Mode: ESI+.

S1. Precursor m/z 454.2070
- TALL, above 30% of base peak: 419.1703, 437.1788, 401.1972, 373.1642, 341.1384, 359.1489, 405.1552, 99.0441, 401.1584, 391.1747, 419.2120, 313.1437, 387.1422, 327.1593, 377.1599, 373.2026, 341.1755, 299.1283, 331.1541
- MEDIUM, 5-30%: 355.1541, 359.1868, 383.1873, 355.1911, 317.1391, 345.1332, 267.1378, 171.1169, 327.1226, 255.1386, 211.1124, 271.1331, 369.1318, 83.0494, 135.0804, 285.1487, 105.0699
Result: Ion C22H32NO9+, likely [M+NH4]+ of C22H28O9; structure open. Confidence 0.91. Observed at 404 s.
Fragment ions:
m/z 83.0494 C5H7O+
m/z 99.0441 C5H7O2+
m/z 105.0699 C8H9+
m/z 135.0804 C9H11O+
m/z 171.1169 C13H15+
m/z 211.1124 C15H15O+
m/z 255.1386 C17H19O2+ (C5H13NO7 lost)
m/z 271.1331 C17H19O3+ (C5H13NO6 lost)
m/z 285.1487 C18H21O3+ (C4H11NO6 lost)
m/z 313.1437 C19H21O4+ (C3H11NO5 lost)
m/z 317.1391 C18H21O5+ (C4H11NO4 lost)
m/z 327.1226 C19H19O5+ (C3H13NO4 lost)
m/z 327.1593 C20H23O4+ (C2H9NO5 lost)
m/z 331.1541 C19H23O5+ (C3H9NO4 lost)
m/z 341.1384 C20H21O5+ (C2H11NO4 lost)
m/z 341.1755 C21H25O4+ (CH7NO5 lost)
m/z 345.1332 C19H21O6+ (C3H11NO3 lost)
m/z 355.1541 C21H23O5+ (CH9NO4 lost)
m/z 359.1489 C20H23O6+ (C2H9NO3 lost)
m/z 359.1868 C21H27O5+ (CH5NO4 lost)
m/z 373.1642 C21H25O6+ (CH7NO3 lost)
m/z 377.1599 C20H25O7+ (C2H7NO2 lost)
m/z 391.1747 C21H27O7+ (CH5NO2 lost)
m/z 401.1584 C22H25O7+ (2 H2O + NH3 lost)
m/z 405.1552 C21H25O8+ (CH7NO lost)
m/z 419.1703 C22H27O8+ (H2O + NH3 lost)

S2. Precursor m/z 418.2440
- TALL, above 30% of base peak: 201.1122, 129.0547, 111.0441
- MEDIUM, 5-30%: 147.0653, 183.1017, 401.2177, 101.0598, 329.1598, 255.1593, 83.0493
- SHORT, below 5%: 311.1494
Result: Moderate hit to (AA-BD)2 cylic, O=C1CCCCC(=O)OCCCCOC(=O)CCCCC(=O)OCCCCO1; C20H32O8 as [M+NH4]+. The formula is firmer than the structure. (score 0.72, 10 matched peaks). Observed at 405 s.
Fragment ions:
m/z 83.0493 C5H7O+
m/z 101.0598 C5H9O2+
m/z 111.0441 C6H7O2+
m/z 129.0547 C6H9O3+
m/z 147.0653 C6H11O4+
m/z 183.1017 C10H15O3+
m/z 201.1122 C10H17O4+
m/z 255.1593 C14H23O4+ (C6H13NO4 lost)
m/z 401.2177 C20H33O8+ (NH3 lost)

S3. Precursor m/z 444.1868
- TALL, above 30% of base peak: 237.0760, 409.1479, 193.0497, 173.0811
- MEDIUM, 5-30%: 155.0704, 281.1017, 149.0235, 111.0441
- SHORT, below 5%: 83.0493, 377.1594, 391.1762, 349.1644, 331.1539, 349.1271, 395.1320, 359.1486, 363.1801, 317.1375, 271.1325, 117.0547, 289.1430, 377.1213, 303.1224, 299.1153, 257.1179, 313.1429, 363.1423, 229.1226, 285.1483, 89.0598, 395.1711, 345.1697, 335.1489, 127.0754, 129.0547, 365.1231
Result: Ion C20H30NO10+, likely [M+NH4]+ of C20H26O10; structure open. Confidence 0.91. Observed at 406 s.
Fragment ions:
m/z 83.0493 C5H7O+
m/z 111.0441 C6H7O2+
m/z 149.0235 C8H5O3+
m/z 155.0704 C8H11O3+
m/z 173.0811 C8H13O4+
m/z 193.0497 C10H9O4+
m/z 237.0760 C12H13O5+
m/z 281.1017 C14H17O6+ (C6H13NO4 lost)

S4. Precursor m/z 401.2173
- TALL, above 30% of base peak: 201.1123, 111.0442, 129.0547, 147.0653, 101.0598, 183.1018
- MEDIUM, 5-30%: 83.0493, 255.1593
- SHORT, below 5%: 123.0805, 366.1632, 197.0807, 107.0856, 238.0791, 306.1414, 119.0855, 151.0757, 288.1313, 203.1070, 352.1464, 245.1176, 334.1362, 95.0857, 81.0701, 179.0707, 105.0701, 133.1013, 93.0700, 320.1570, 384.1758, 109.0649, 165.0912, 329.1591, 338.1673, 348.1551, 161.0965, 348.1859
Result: Composition C20H33O8+; not identified further. Confidence 1.00. Observed at 406 s.
Fragment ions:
m/z 83.0493 C5H7O+
m/z 101.0598 C5H9O2+
m/z 107.0856 C8H11+
m/z 111.0442 C6H7O2+
m/z 123.0805 C8H11O+
m/z 129.0547 C6H9O3+
m/z 147.0653 C6H11O4+
m/z 183.1018 C10H15O3+
m/z 197.0807 C10H13O4+
m/z 201.1123 C10H17O4+
m/z 255.1593 C14H23O4+ (C6H10O4 lost)

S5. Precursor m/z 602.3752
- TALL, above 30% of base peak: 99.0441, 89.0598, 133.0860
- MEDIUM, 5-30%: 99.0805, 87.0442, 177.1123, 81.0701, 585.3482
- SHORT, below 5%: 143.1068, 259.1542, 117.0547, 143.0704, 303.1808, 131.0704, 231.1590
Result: Ion C27H56NO13+, likely [M+NH4]+ of C27H52O13; structure open. Confidence 1.00. Observed at 404 s.
Fragment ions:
m/z 81.0701 C6H9+
m/z 87.0442 C4H7O2+
m/z 89.0598 C4H9O2+
m/z 99.0441 C5H7O2+
m/z 99.0805 C6H11O+
m/z 133.0860 C6H13O3+
m/z 143.1068 C8H15O2+
m/z 177.1123 C8H17O4+
m/z 259.1542 C13H23O5+
m/z 585.3482 C27H53O13+ (NH3 lost)

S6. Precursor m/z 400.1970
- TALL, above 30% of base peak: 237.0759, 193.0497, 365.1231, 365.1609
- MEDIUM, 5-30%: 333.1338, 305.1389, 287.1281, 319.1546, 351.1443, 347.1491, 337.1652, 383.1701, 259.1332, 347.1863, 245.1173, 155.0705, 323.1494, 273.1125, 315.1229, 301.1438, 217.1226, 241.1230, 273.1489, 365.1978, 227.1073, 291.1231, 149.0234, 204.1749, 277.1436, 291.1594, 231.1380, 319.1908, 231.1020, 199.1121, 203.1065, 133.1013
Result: Ion C19H30NO8+, likely [M+NH4]+ of C19H26O8; structure open. Confidence 0.96. Observed at 404 s.
Fragment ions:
m/z 133.1013 C10H13+
m/z 149.0234 C8H5O3+
m/z 155.0705 C8H11O3+
m/z 193.0497 C10H9O4+
m/z 199.1121 C14H15O+
m/z 203.1065 C13H15O2+ (C6H15NO6 lost)
m/z 204.1749 C14H22N+ (C5H8O8 lost)
m/z 217.1226 C14H17O2+ (C5H13NO6 lost)
m/z 231.1380 C15H19O2+ (C4H11NO6 lost)
m/z 237.0759 C12H13O5+ (C7H17NO3 lost)
m/z 241.1230 C16H17O2+ (C3H13NO6 lost)
m/z 259.1332 C16H19O3+ (C3H11NO5 lost)
m/z 273.1125 C16H17O4+ (C3H13NO4 lost)
m/z 273.1489 C17H21O3+ (C2H9NO5 lost)
m/z 277.1436 C16H21O4+ (C3H9NO4 lost)
m/z 287.1281 C17H19O4+ (C2H11NO4 lost)
m/z 291.1231 C16H19O5+ (C3H11NO3 lost)
m/z 291.1594 C17H23O4+ (C2H7NO4 lost)
m/z 301.1438 C18H21O4+ (CH9NO4 lost)
m/z 305.1389 C17H21O5+ (C2H9NO3 lost)
m/z 315.1229 C18H19O5+ (CH11NO3 lost)
m/z 319.1546 C18H23O5+ (CH7NO3 lost)
m/z 323.1494 C17H23O6+ (C2H7NO2 lost)
m/z 333.1338 C18H21O6+ (CH9NO2 lost)
m/z 337.1652 C18H25O6+ (CH5NO2 lost)
m/z 347.1491 C19H23O6+ (2 H2O + NH3 lost)
m/z 351.1443 C18H23O7+ (CH7NO lost)
m/z 365.1609 C19H25O7+ (H2O + NH3 lost)
m/z 383.1701 C19H27O8+ (NH3 lost)

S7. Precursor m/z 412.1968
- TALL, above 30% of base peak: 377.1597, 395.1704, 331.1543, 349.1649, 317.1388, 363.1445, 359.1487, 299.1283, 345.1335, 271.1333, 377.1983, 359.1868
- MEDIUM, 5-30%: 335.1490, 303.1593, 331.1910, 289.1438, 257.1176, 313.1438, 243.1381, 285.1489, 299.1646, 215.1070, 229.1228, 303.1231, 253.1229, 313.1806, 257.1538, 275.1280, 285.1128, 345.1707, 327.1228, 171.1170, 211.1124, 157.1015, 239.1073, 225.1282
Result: Ion C20H30NO8+, likely [M+NH4]+ of C20H26O8; structure open. Confidence 0.95. Observed at 402 s.
Fragment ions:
m/z 157.1015 C12H13+
m/z 171.1170 C13H15+
m/z 211.1124 C15H15O+
m/z 215.1070 C14H15O2+ (C6H15NO6 lost)
m/z 225.1282 C16H17O+ (C4H13NO7 lost)
m/z 229.1228 C15H17O2+ (C5H13NO6 lost)
m/z 243.1381 C16H19O2+ (C4H11NO6 lost)
m/z 253.1229 C17H17O2+ (C3H13NO6 lost)
m/z 257.1538 C17H21O2+ (C3H9NO6 lost)
m/z 271.1333 C17H19O3+ (C3H11NO5 lost)
m/z 275.1280 C16H19O4+ (C4H11NO4 lost)
m/z 285.1128 C17H17O4+ (C3H13NO4 lost)
m/z 285.1489 C18H21O3+ (C2H9NO5 lost)
m/z 289.1438 C17H21O4+ (C3H9NO4 lost)
m/z 299.1283 C18H19O4+ (C2H11NO4 lost)
m/z 299.1646 C19H23O3+ (CH7NO5 lost)
m/z 303.1231 C17H19O5+ (C3H11NO3 lost)
m/z 303.1593 C18H23O4+ (C2H7NO4 lost)
m/z 313.1438 C19H21O4+ (CH9NO4 lost)
m/z 317.1388 C18H21O5+ (C2H9NO3 lost)
m/z 327.1228 C19H19O5+ (CH11NO3 lost)
m/z 331.1543 C19H23O5+ (CH7NO3 lost)
m/z 335.1490 C18H23O6+ (C2H7NO2 lost)
m/z 345.1335 C19H21O6+ (CH9NO2 lost)
m/z 349.1649 C19H25O6+ (CH5NO2 lost)
m/z 359.1487 C20H23O6+ (2 H2O + NH3 lost)
m/z 363.1445 C19H23O7+ (CH7NO lost)
m/z 377.1597 C20H25O7+ (H2O + NH3 lost)
m/z 395.1704 C20H27O8+ (NH3 lost)

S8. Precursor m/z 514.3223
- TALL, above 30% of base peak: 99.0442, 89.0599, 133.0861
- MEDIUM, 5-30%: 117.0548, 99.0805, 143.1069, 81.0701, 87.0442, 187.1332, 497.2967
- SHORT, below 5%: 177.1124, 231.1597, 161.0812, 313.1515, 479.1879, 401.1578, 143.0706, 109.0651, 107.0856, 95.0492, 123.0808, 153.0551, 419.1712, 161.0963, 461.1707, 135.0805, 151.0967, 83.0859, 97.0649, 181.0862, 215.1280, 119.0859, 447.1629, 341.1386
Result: Ion C23H48NO11+, likely [M+NH4]+ of C23H44O11; structure open. Confidence 0.93. Observed at 401 s.
Fragment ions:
m/z 81.0701 C6H9+
m/z 87.0442 C4H7O2+
m/z 89.0599 C4H9O2+
m/z 99.0442 C5H7O2+
m/z 99.0805 C6H11O+
m/z 117.0548 C5H9O3+
m/z 133.0861 C6H13O3+
m/z 143.1069 C8H15O2+
m/z 187.1332 C10H19O3+
m/z 497.2967 C23H45O11+ (NH3 lost)

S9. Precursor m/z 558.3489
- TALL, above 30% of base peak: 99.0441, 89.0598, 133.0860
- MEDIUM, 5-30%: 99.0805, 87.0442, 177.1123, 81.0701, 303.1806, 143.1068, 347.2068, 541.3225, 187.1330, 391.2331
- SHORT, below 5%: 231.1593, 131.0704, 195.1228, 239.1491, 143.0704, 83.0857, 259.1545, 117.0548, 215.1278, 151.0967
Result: Ion C25H52NO12+, likely [M+NH4]+ of C25H48O12; structure open. Confidence 0.99. Observed at 402 s.
Fragment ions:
m/z 81.0701 C6H9+
m/z 87.0442 C4H7O2+
m/z 89.0598 C4H9O2+
m/z 99.0441 C5H7O2+
m/z 99.0805 C6H11O+
m/z 131.0704 C6H11O3+
m/z 133.0860 C6H13O3+
m/z 143.1068 C8H15O2+
m/z 177.1123 C8H17O4+
m/z 187.1330 C10H19O3+
m/z 231.1593 C12H23O4+
m/z 303.1806 C15H27O6+
m/z 541.3225 C25H49O12+ (NH3 lost)

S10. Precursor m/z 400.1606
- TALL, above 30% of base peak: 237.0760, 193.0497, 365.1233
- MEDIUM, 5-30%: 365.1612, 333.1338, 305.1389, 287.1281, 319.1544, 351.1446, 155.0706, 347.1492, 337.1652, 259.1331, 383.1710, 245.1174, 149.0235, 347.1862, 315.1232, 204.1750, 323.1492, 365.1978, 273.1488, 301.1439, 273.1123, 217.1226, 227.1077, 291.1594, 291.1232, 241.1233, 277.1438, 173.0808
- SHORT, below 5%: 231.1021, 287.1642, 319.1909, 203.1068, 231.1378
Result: Ion C18H26NO9+, likely [M+NH4]+ of C18H22O9; structure open. Confidence 0.94. Observed at 403 s.
Fragment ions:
m/z 149.0235 C8H5O3+
m/z 155.0706 C8H11O3+
m/z 173.0808 C8H13O4+
m/z 193.0497 C10H9O4+
m/z 203.1068 C13H15O2+ (C5H11NO7 lost)
m/z 204.1750 C14H22N+ (C4H4O9 lost)
m/z 217.1226 C14H17O2+ (C4H9NO7 lost)
m/z 227.1077 C15H15O2+ (C3H11NO7 lost)
m/z 231.1021 C14H15O3+ (C4H11NO6 lost)
m/z 231.1378 C15H19O2+ (C3H7NO7 lost)
m/z 237.0760 C12H13O5+ (C6H13NO4 lost)
m/z 241.1233 C16H17O2+ (C2H9NO7 lost)
m/z 245.1174 C15H17O3+ (C3H9NO6 lost)
m/z 259.1331 C16H19O3+ (C2H7NO6 lost)
m/z 273.1123 C16H17O4+ (C2H9NO5 lost)
m/z 273.1488 C17H21O3+ (CH5NO6 lost)
m/z 277.1438 C16H21O4+ (C2H5NO5 lost)
m/z 287.1281 C17H19O4+ (CH7NO5 lost)
m/z 291.1232 C16H19O5+ (C2H7NO4 lost)
m/z 291.1594 C17H23O4+ (CH3NO5 lost)
m/z 305.1389 C17H21O5+ (CH5NO4 lost)
m/z 323.1492 C17H23O6+ (CH3NO3 lost)
m/z 365.1233 C18H21O8+ (H2O + NH3 lost)

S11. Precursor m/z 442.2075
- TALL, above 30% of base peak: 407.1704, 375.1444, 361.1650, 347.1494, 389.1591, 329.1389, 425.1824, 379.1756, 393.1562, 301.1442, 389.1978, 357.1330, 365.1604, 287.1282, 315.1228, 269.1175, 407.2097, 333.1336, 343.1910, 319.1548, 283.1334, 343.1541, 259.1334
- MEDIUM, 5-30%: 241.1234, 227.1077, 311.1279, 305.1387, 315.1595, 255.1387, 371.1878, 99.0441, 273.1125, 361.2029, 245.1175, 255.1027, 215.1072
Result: Ion C21H32NO9+, likely [M+NH4]+ of C21H28O9; structure open. Confidence 0.96. Observed at 400 s.
Fragment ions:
m/z 99.0441 C5H7O2+
m/z 215.1072 C14H15O2+
m/z 227.1077 C15H15O2+
m/z 241.1234 C16H17O2+
m/z 245.1175 C15H17O3+ (C6H15NO6 lost)
m/z 259.1334 C16H19O3+ (C5H13NO6 lost)
m/z 283.1334 C18H19O3+ (C3H13NO6 lost)
m/z 301.1442 C18H21O4+ (C3H11NO5 lost)
m/z 305.1387 C17H21O5+ (C4H11NO4 lost)
m/z 311.1279 C19H19O4+ (C2H13NO5 lost)
m/z 315.1228 C18H19O5+ (C3H13NO4 lost)
m/z 315.1595 C19H23O4+ (C2H9NO5 lost)
m/z 319.1548 C18H23O5+ (C3H9NO4 lost)
m/z 329.1389 C19H21O5+ (C2H11NO4 lost)
m/z 333.1336 C18H21O6+ (C3H11NO3 lost)
m/z 343.1541 C20H23O5+ (CH9NO4 lost)
m/z 347.1494 C19H23O6+ (C2H9NO3 lost)
m/z 357.1330 C20H21O6+ (CH11NO3 lost)
m/z 361.1650 C20H25O6+ (CH7NO3 lost)
m/z 365.1604 C19H25O7+ (C2H7NO2 lost)
m/z 375.1444 C20H23O7+ (CH9NO2 lost)
m/z 379.1756 C20H27O7+ (CH5NO2 lost)
m/z 389.1591 C21H25O7+ (2 H2O + NH3 lost)
m/z 393.1562 C20H25O8+ (CH7NO lost)
m/z 407.1704 C21H27O8+ (H2O + NH3 lost)
m/z 425.1824 C21H29O9+ (NH3 lost)

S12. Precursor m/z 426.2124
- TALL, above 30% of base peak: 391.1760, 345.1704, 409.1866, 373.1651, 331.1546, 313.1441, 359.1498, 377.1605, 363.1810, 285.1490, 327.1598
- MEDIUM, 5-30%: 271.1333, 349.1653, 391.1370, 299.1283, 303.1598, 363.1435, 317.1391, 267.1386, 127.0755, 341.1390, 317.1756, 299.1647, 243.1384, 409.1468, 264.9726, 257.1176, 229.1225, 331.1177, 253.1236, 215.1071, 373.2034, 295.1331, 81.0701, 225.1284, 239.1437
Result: Ion C21H32NO8+, likely [M+NH4]+ of C21H28O8; structure open. Confidence 0.95. Observed at 404 s.
Fragment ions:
m/z 81.0701 C6H9+
m/z 127.0755 C7H11O2+
m/z 215.1071 C14H15O2+
m/z 225.1284 C16H17O+
m/z 229.1225 C15H17O2+ (C6H15NO6 lost)
m/z 243.1384 C16H19O2+ (C5H13NO6 lost)
m/z 267.1386 C18H19O2+ (C3H13NO6 lost)
m/z 285.1490 C18H21O3+ (C3H11NO5 lost)
m/z 295.1331 C19H19O3+ (C2H13NO5 lost)
m/z 299.1283 C18H19O4+ (C3H13NO4 lost)
m/z 299.1647 C19H23O3+ (C2H9NO5 lost)
m/z 303.1598 C18H23O4+ (C3H9NO4 lost)
m/z 313.1441 C19H21O4+ (C2H11NO4 lost)
m/z 317.1391 C18H21O5+ (C3H11NO3 lost)
m/z 317.1756 C19H25O4+ (C2H7NO4 lost)
m/z 327.1598 C20H23O4+ (CH9NO4 lost)
m/z 331.1177 C18H19O6+ (C3H13NO2 lost)
m/z 331.1546 C19H23O5+ (C2H9NO3 lost)
m/z 341.1390 C20H21O5+ (CH11NO3 lost)
m/z 345.1704 C20H25O5+ (CH7NO3 lost)
m/z 349.1653 C19H25O6+ (C2H7NO2 lost)
m/z 359.1498 C20H23O6+ (CH9NO2 lost)
m/z 363.1435 C19H23O7+ (C2H9NO lost)
m/z 363.1810 C20H27O6+ (CH5NO2 lost)
m/z 373.1651 C21H25O6+ (2 H2O + NH3 lost)
m/z 377.1605 C20H25O7+ (CH7NO lost)
m/z 391.1760 C21H27O7+ (H2O + NH3 lost)
m/z 409.1866 C21H29O8+ (NH3 lost)

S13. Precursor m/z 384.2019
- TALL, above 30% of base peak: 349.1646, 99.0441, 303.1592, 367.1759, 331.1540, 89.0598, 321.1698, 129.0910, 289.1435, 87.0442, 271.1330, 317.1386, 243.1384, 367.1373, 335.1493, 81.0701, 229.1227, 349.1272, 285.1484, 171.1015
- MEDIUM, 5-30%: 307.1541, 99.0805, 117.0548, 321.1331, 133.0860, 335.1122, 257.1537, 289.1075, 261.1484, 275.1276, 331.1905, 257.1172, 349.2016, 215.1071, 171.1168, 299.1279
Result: Ion C19H30NO7+, likely [M+NH4]+ of C19H26O7; structure open. Confidence 0.97. Observed at 401 s.
Fragment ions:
m/z 81.0701 C6H9+
m/z 87.0442 C4H7O2+
m/z 89.0598 C4H9O2+
m/z 99.0441 C5H7O2+
m/z 99.0805 C6H11O+
m/z 117.0548 C5H9O3+
m/z 129.0910 C7H13O2+
m/z 133.0860 C6H13O3+
m/z 171.1015 C9H15O3+
m/z 171.1168 C13H15+
m/z 243.1384 C16H19O2+ (C3H11NO5 lost)
m/z 257.1172 C16H17O3+ (C3H13NO4 lost)
m/z 257.1537 C17H21O2+ (C2H9NO5 lost)
m/z 261.1484 C16H21O3+ (C3H9NO4 lost)
m/z 271.1330 C17H19O3+ (C2H11NO4 lost)
m/z 275.1276 C16H19O4+ (C3H11NO3 lost)
m/z 285.1484 C18H21O3+ (CH9NO4 lost)
m/z 289.1075 C16H17O5+ (C3H13NO2 lost)
m/z 289.1435 C17H21O4+ (C2H9NO3 lost)
m/z 299.1279 C18H19O4+ (CH11NO3 lost)
m/z 303.1592 C18H23O4+ (CH7NO3 lost)
m/z 307.1541 C17H23O5+ (C2H7NO2 lost)
m/z 317.1386 C18H21O5+ (CH9NO2 lost)
m/z 321.1331 C17H21O6+ (C2H9NO lost)
m/z 321.1698 C18H25O5+ (CH5NO2 lost)
m/z 331.1540 C19H23O5+ (2 H2O + NH3 lost)
m/z 335.1493 C18H23O6+ (CH7NO lost)
m/z 349.1646 C19H25O6+ (H2O + NH3 lost)
m/z 367.1759 C19H27O7+ (NH3 lost)

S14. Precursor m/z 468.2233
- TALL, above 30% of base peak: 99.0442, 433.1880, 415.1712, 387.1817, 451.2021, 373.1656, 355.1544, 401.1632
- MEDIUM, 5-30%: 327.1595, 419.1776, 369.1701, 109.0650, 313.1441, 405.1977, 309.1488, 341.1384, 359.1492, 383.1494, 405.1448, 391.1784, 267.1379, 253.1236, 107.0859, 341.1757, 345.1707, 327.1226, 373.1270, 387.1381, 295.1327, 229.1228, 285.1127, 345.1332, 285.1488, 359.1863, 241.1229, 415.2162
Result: Ion C23H34NO9+, likely [M+NH4]+ of C23H30O9; structure open. Confidence 0.93. Observed at 402 s.
Fragment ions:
m/z 99.0442 C5H7O2+
m/z 107.0859 C8H11+
m/z 109.0650 C7H9O+
m/z 229.1228 C15H17O2+
m/z 241.1229 C16H17O2+
m/z 285.1488 C18H21O3+ (C5H13NO6 lost)
m/z 309.1488 C20H21O3+ (C3H13NO6 lost)
m/z 327.1595 C20H23O4+ (C3H11NO5 lost)
m/z 341.1384 C20H21O5+ (C3H13NO4 lost)
m/z 341.1757 C21H25O4+ (C2H9NO5 lost)
m/z 345.1707 C20H25O5+ (C3H9NO4 lost)
m/z 355.1544 C21H23O5+ (C2H11NO4 lost)
m/z 359.1492 C20H23O6+ (C3H11NO3 lost)
m/z 359.1863 C21H27O5+ (C2H7NO4 lost)
m/z 369.1701 C22H25O5+ (CH9NO4 lost)
m/z 373.1656 C21H25O6+ (C2H9NO3 lost)
m/z 383.1494 C22H23O6+ (CH11NO3 lost)
m/z 387.1817 C22H27O6+ (CH7NO3 lost)

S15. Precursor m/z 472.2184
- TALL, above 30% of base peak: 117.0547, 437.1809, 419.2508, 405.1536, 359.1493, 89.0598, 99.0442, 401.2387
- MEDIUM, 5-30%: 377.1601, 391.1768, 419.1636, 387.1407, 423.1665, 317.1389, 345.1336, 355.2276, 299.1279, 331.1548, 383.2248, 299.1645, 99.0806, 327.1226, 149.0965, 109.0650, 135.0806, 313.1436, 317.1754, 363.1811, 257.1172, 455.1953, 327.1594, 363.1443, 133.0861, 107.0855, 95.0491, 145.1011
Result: Ion C22H34NO10+, likely [M+NH4]+ of C22H30O10; structure open. Confidence 0.91. Observed at 403 s.
Fragment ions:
m/z 89.0598 C4H9O2+
m/z 95.0491 C6H7O+
m/z 99.0442 C5H7O2+
m/z 99.0806 C6H11O+
m/z 107.0855 C8H11+
m/z 109.0650 C7H9O+
m/z 117.0547 C5H9O3+
m/z 133.0861 C6H13O3+
m/z 135.0806 C9H11O+
m/z 145.1011 C11H13+
m/z 149.0965 C10H13O+
m/z 257.1172 C16H17O3+
m/z 299.1645 C19H23O3+ (C3H11NO7 lost)
m/z 313.1436 C19H21O4+ (C3H13NO6 lost)
m/z 317.1754 C19H25O4+ (C3H9NO6 lost)
m/z 327.1226 C19H19O5+ (C3H15NO5 lost)
m/z 327.1594 C20H23O4+ (C2H11NO6 lost)
m/z 331.1548 C19H23O5+ (C3H11NO5 lost)
m/z 345.1336 C19H21O6+ (C3H13NO4 lost)
m/z 359.1493 C20H23O6+ (C2H11NO4 lost)
m/z 363.1443 C19H23O7+ (C3H11NO3 lost)
m/z 363.1811 C20H27O6+ (C2H7NO4 lost)
m/z 377.1601 C20H25O7+ (C2H9NO3 lost)
m/z 391.1768 C21H27O7+ (CH7NO3 lost)
m/z 405.1536 C21H25O8+ (CH9NO2 lost)
m/z 423.1665 C21H27O9+ (CH7NO lost)
m/z 437.1809 C22H29O9+ (H2O + NH3 lost)

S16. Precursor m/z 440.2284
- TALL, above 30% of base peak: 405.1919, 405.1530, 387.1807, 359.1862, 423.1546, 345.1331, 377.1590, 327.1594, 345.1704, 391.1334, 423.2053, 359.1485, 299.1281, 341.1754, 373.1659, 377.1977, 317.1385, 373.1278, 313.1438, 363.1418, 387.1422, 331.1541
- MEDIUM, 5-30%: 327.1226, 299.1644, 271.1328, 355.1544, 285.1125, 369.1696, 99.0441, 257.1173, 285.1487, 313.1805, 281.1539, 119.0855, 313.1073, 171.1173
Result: Ion C22H34NO8+, likely [M+NH4]+ of C22H30O8; structure open. Confidence 0.96. Observed at 402 s.
Fragment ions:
m/z 99.0441 C5H7O2+
m/z 119.0855 C9H11+
m/z 171.1173 C13H15+
m/z 281.1539 C19H21O2+ (C3H13NO6 lost)
m/z 299.1644 C19H23O3+ (C3H11NO5 lost)
m/z 313.1438 C19H21O4+ (C3H13NO4 lost)
m/z 313.1805 C20H25O3+ (C2H9NO5 lost)
m/z 327.1226 C19H19O5+ (C3H15NO3 lost)
m/z 327.1594 C20H23O4+ (C2H11NO4 lost)
m/z 331.1541 C19H23O5+ (C3H11NO3 lost)
m/z 341.1754 C21H25O4+ (CH9NO4 lost)
m/z 345.1331 C19H21O6+ (C3H13NO2 lost)
m/z 345.1704 C20H25O5+ (C2H9NO3 lost)
m/z 355.1544 C21H23O5+ (CH11NO3 lost)
m/z 359.1485 C20H23O6+ (C2H11NO2 lost)
m/z 359.1862 C21H27O5+ (CH7NO3 lost)
m/z 369.1696 C22H25O5+ (H9NO3 lost)
m/z 373.1659 C21H25O6+ (CH9NO2 lost)
m/z 377.1590 C20H25O7+ (C2H9NO lost)
m/z 387.1807 C22H27O6+ (2 H2O + NH3 lost)
m/z 405.1919 C22H29O7+ (H2O + NH3 lost)

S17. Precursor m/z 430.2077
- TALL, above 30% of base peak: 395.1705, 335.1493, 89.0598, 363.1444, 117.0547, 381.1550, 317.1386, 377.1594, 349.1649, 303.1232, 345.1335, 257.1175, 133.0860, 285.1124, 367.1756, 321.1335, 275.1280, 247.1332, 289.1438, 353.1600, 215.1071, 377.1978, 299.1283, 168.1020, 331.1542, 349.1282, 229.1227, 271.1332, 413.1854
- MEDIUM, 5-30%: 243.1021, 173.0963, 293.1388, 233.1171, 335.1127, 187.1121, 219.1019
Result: Composition C20H32NO9+; not identified further. Confidence 1.00. Observed at 401 s.
Fragment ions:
m/z 89.0598 C4H9O2+
m/z 117.0547 C5H9O3+
m/z 133.0860 C6H13O3+
m/z 168.1020 C9H14NO2+
m/z 173.0963 C12H13O+
m/z 187.1121 C13H15O+
m/z 215.1071 C14H15O2+
m/z 219.1019 C13H15O3+
m/z 229.1227 C15H17O2+
m/z 233.1171 C14H17O3+ (C6H15NO6 lost)
m/z 247.1332 C15H19O3+ (C5H13NO6 lost)
m/z 271.1332 C17H19O3+ (C3H13NO6 lost)
m/z 285.1124 C17H17O4+ (C3H15NO5 lost)
m/z 289.1438 C17H21O4+ (C3H11NO5 lost)
m/z 293.1388 C16H21O5+ (C4H11NO4 lost)
m/z 299.1283 C18H19O4+ (C2H13NO5 lost)
m/z 303.1232 C17H19O5+ (C3H13NO4 lost)
m/z 317.1386 C18H21O5+ (C2H11NO4 lost)
m/z 321.1335 C17H21O6+ (C3H11NO3 lost)
m/z 331.1542 C19H23O5+ (CH9NO4 lost)
m/z 335.1127 C17H19O7+ (C3H13NO2 lost)
m/z 335.1493 C18H23O6+ (C2H9NO3 lost)
m/z 345.1335 C19H21O6+ (CH11NO3 lost)
m/z 349.1282 C18H21O7+ (C2H11NO2 lost)
m/z 349.1649 C19H25O6+ (CH7NO3 lost)
m/z 353.1600 C18H25O7+ (C2H7NO2 lost)
m/z 363.1444 C19H23O7+ (CH9NO2 lost)
m/z 367.1756 C19H27O7+ (CH5NO2 lost)
m/z 377.1594 C20H25O7+ (2 H2O + NH3 lost)
m/z 381.1550 C19H25O8+ (CH7NO lost)
m/z 395.1705 C20H27O8+ (H2O + NH3 lost)

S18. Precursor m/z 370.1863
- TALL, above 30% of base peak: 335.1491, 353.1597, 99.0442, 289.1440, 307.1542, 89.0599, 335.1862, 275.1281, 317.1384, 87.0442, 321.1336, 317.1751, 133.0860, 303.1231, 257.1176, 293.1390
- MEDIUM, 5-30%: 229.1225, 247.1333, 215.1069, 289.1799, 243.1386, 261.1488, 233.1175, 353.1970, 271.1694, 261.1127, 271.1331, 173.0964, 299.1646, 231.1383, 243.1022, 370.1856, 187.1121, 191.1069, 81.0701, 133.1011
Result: Ion C18H28NO7+, likely [M+NH4]+ of C18H24O7; structure open. Confidence 0.96. Observed at 400 s.
Fragment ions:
m/z 81.0701 C6H9+
m/z 87.0442 C4H7O2+
m/z 89.0599 C4H9O2+
m/z 99.0442 C5H7O2+
m/z 133.0860 C6H13O3+
m/z 133.1011 C10H13+
m/z 173.0964 C12H13O+ (C6H15NO6 lost)
m/z 187.1121 C13H15O+ (C5H13NO6 lost)
m/z 191.1069 C12H15O2+ (C6H13NO5 lost)
m/z 229.1225 C15H17O2+ (C3H11NO5 lost)
m/z 231.1383 C15H19O2+ (C3H9NO5 lost)
m/z 233.1175 C14H17O3+ (C4H11NO4 lost)
m/z 243.1022 C15H15O3+ (C3H13NO4 lost)
m/z 243.1386 C16H19O2+ (C2H9NO5 lost)
m/z 247.1333 C15H19O3+ (C3H9NO4 lost)
m/z 257.1176 C16H17O3+ (C2H11NO4 lost)
m/z 261.1127 C15H17O4+ (C3H11NO3 lost)
m/z 261.1488 C16H21O3+ (C2H7NO4 lost)
m/z 271.1331 C17H19O3+ (CH9NO4 lost)
m/z 275.1281 C16H19O4+ (C2H9NO3 lost)
m/z 289.1440 C17H21O4+ (CH7NO3 lost)
m/z 293.1390 C16H21O5+ (C2H7NO2 lost)
m/z 303.1231 C17H19O5+ (CH9NO2 lost)
m/z 307.1542 C17H23O5+ (CH5NO2 lost)
m/z 317.1384 C18H21O5+ (2 H2O + NH3 lost)
m/z 321.1336 C17H21O6+ (CH7NO lost)
m/z 335.1491 C18H23O6+ (H2O + NH3 lost)
m/z 353.1597 C18H25O7+ (NH3 lost)
m/z 370.1856 C18H28NO7+ (precursor)

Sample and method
Source given for the study: environmental samples
Mass spectrometer: Q Exactive
Study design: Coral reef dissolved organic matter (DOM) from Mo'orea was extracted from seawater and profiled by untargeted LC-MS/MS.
Setting: coral reef, Mo'orea
Material: seawater DOM (PPL extract)
Method: Q Exactive LC-MS/MS, PPL extract
Dataset: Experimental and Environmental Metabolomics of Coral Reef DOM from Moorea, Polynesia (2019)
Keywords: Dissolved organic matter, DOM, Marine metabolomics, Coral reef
